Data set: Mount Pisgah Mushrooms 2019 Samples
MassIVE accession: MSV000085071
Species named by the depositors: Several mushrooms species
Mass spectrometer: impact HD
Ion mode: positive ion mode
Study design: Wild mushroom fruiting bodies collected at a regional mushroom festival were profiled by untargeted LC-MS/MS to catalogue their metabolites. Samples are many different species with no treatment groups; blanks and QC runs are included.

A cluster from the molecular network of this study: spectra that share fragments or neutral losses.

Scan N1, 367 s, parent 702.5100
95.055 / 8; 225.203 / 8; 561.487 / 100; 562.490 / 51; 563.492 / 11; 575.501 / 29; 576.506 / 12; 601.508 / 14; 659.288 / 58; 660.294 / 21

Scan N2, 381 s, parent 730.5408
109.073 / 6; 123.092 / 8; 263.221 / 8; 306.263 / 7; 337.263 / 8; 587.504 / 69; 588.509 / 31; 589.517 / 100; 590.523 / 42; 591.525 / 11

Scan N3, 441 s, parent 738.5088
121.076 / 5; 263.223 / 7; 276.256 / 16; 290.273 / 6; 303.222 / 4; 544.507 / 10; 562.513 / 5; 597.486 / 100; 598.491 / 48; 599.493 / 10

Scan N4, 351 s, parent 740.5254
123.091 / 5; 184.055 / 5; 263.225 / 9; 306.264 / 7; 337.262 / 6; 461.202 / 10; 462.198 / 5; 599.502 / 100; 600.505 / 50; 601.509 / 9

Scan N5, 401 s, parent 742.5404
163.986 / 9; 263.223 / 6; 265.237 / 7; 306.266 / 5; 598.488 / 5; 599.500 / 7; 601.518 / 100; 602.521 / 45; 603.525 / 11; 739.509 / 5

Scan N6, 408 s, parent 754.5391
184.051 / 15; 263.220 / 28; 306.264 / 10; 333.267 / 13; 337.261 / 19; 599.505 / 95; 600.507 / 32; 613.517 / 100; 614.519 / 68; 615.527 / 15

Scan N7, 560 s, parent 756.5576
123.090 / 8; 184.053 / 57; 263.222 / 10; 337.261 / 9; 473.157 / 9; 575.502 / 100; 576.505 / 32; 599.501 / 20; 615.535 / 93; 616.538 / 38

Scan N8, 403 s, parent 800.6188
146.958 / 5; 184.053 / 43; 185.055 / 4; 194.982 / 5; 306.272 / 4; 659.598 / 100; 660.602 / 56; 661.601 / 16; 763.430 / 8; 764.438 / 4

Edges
N5 vs N2: delta m/z 12.000, +C
N8 vs N5: delta m/z 58.078, +C4H10
N5 vs N4: delta m/z 2.015, +H2
N5 vs N3: delta m/z 4.032, +H4
N6 vs N5: delta m/z 11.999, +C
N5 vs N1: delta m/z 40.030, +C3H4
N7 vs N5: delta m/z 14.017, +CH2

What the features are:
N5: Assigned ions: 601.518 C39H69O4+, 263.223 C14H31O4+. Fragments are those of a phosphatidylethanolamine. Mass fits PE 36:3, C41H76NO8P, as [M+H]+. Only the total of carbons and double bonds is known.
N2: [M+H]+ of PE 35:2, C40H76NO8P (rule-based lipid annotation). Sum composition; the individual chains are not resolved.
N8: phosphatidylethanolamine; PE 40:2; C45H86NO8P; [M+H]+.
N4: Level 3: PE 36:4 | C41H74NO8P | [M+H]+.
N3: Level 3: PE 36:5 | C41H72NO8P | [M+H]+. Sum composition; the individual chains are not resolved.
N6: phosphatidylethanolamine; PE 37:4; C42H76NO8P; [M+H]+. Sum composition; the individual chains are not resolved.
N1: phosphatidylethanolamine; PE 33:2; C38H72NO8P; [M+H]+. Sum composition; the individual chains are not resolved.
N7: Level 3: PE 37:3 | C42H78NO8P | [M+H]+. Sum composition; the individual chains are not resolved.
